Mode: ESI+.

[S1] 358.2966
87.045 (8, C4H7O2+), 212.238 (2, C14H30N+), 229.038 (1), 256.276 (1), 256.965 (3), 272.257 (2, C16H34NO2+ (C4H6O2 lost)), 298.273 (14, C18H36NO2+ (C2H4O2 lost)), 309.280 (1), 316.291 (1), 340.312 (1), 340.359 (1), 341.095 (12), 341.306 (1), 358.297 (100, C20H40NO4+ (precursor))
Call: Ion formula C20H40NO4+; adduct and structure open. RT = 2.9 min

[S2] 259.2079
81.069 (4, C6H9+), 98.976 (24), 105.077 (4), 107.049 (22, C7H7O+), 121.065 (6, C8H9O+), 133.064 (13, C9H9O+), 135.079 (48, C9H11O+), 137.131 (6), 147.079 (16), 149.093 (5), 149.102 (6), 158.013 (46), 161.096 (13, C11H13O+ (C7H14 lost)), 163.109 (4), 175.112 (21, C12H15O+ (C6H12 lost)), 189.126 (10, C13H17O+ (C5H10 lost)), 198.225 (5), 203.144 (12, C14H19O+ (C4H8 lost)), 218.089 (5), 242.140 (4), 242.221 (7), 259.206 (100, C18H27O+ (precursor))
Call: Ion formula C18H27O+; adduct and structure open. RT = 1.5 min

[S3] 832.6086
184.073 (49), 185.076 (6), 634.619 (8), 647.598 (100, C42H79O4+), 652.636 (10), 670.643 (18), 670.680 (6)
Call: phosphatidylserine; PS 39:1; C45H86NO10P; [M+H]+. RT = 7.6 min

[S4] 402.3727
81.072 (5), 137.134 (4), 161.131 (7, C12H17+), 163.147 (6, C12H19+), 175.147 (14, C13H19+), 203.182 (8), 215.176 (4), 219.084 (4), 257.226 (7, C19H29+), 283.267 (4), 285.263 (4), 295.101 (6), 301.135 (12), 301.151 (6), 342.367 (52), 367.335 (96, C27H43+ (H2O + NH3 lost)), 384.362 (12, C27H46N+ (H2O lost)), 385.150 (5), 402.372 (100, C27H48NO+ (precursor))
Call: C27H48NO+; most likely C27H47NO as [M+H]+. No structure assigned. RT = 5.4 min.
Candidates for C27H47NO [M+H]+, with the chance of each: 23% 7-aminocholesterol, CC(C)CCCC(C)C1CCC2C3C(N)C=C4CC(O)CCC4(C)C3CCC12C; 12% CC(CN)CCCC(C)C1CCC2C3CC=C4CC(O)CCC4(C)C3CCC12C; 9% CC(CCCC(C)(C)N)C1CCC2C3CC=C4CC(O)CCC4(C)C3CCC12C; 5% CC(C)C(N)CCC(C)C1CCC2C3CC=C4CC(O)CCC4(C)C3CCC12C; 4% CC(C)CCC(O)C(C)C1CCC2C3CC=C4CC(N)CCC4(C)C3CCC12C; 47% other

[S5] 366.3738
88.112 (100, C5H14N+), 366.373 (42, C24H48NO+ (precursor))
Call: Best ion formula, uncertain: C24H48NO+. RT = 5.4 min.
Candidates for C24H47NO [M+H]+, with the chance of each: 12% N-pentylnonadec-9-enamide, CCCCCCCCCC=CCCCCCCCC(=O)NCCCCC; 88% other

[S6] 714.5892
184.073 (7), 250.250 (11), 264.269 (31, C18H34N+), 516.515 (12, C35H66NO+), 534.525 (50, C35H68NO2+), 552.529 (7), 599.508 (7, C39H67O4+), 696.576 (100, C41H78NO7+ (H2O lost)), 714.590 (89, C41H80NO8+ (precursor))
Call: Lipid: HexCer 35:1;O2 (C41H79NO8, [M+H]+). RT = 6.5 min

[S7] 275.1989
69.071 (2, C5H9+), 121.027 (30, C7H5O2+), 135.080 (5, C9H11O+), 135.112 (4), 145.064 (5, C10H9O+), 149.060 (60, C9H9O2+), 163.115 (3), 163.149 (2, C12H19+), 177.089 (3), 219.142 (4), 256.967 (4), 257.190 (4, C18H25O+ (H2O lost)), 258.134 (3), 275.200 (100, C18H27O2+ (precursor))
Call: Ion formula C18H27O2+; adduct and structure open. RT = 1.9 min

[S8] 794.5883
184.076 (5, C12H10NO+), 605.551 (100, C39H73O4+), 607.559 (26), 608.563 (16, C38H74NO4+), 609.563 (43), 625.519 (17), 653.549 (42, C36H78O7P+), 777.567 (9, C42H82O10P+ (NH3 lost)), 784.600 (4)
Call: Level 4: C42H85NO10P+. RT = 6.4 min

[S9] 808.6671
184.073 (7), 245.227 (5, C18H29+), 262.252 (24, C18H32N+), 264.268 (9, C18H34N+), 390.276 (43), 417.338 (5), 419.353 (100, C27H47O3+), 421.365 (8, C27H49O3+), 542.360 (7), 616.605 (8, C41H78NO2+), 628.602 (78, C42H78NO2+), 630.621 (11, C42H80NO2+), 646.615 (42, C42H80NO3+), 667.604 (50, C45H79O3+), 790.657 (18, C48H88NO7+ (H2O lost)), 806.090 (4)
Call: Ion formula C48H90NO8+; adduct and structure open. RT = 8.0 min

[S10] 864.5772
361.274 (23, C23H37O3+), 363.280 (5), 365.307 (100), 385.275 (82, C25H37O3+), 387.294 (13, C28H37N+•), 389.310 (28, C28H39N+•), 675.522 (11), 806.573 (8), 806.619 (4), 829.564 (4), 847.554 (56, C48H80O10P+ (NH3 lost)), 864.575 (78, C48H83NO10P+ (precursor))
Call: Ion formula C48H83NO10P+; adduct and structure open. RT = 5.2 min

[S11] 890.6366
630.625 (38), 648.628 (100, C42H82NO3+), 687.628 (7), 705.586 (62), 761.593 (16), 792.676 (8, C48H90NO7+ (H2O4S lost)), 810.692 (57), 810.737 (6), 890.645 (15, C48H92NO11S+ (precursor))
Call: [M+H]+ of SHexCer 42:2;O2, C48H91NO11S. RT = 6.6 min

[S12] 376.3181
71.087 (1), 97.079 (1), 98.971 (1), 135.117 (1, C10H15+), 159.121 (1), 251.115 (1), 256.967 (4), 263.131 (1), 267.269 (2, C18H35O+), 292.166 (1), 302.188 (2), 315.999 (1), 335.310 (1), 341.196 (4), 341.263 (1), 341.304 (11), 359.207 (1), 359.237 (2), 359.293 (5, C22H40NaO2+ (NH3 lost)), 359.317 (3), 359.332 (2), 376.320 (100, C22H43NNaO2+ (precursor))
Call: Ion formula C22H43NNaO2+; adduct and structure open. This ion alone may not settle the call. RT = 2.7 min

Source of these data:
Source: Mus musculus
Material: dorsal root ganglia
Strain: C57BL/6
Time: 16 weeks of age
Treatment: high-fat diet
Title: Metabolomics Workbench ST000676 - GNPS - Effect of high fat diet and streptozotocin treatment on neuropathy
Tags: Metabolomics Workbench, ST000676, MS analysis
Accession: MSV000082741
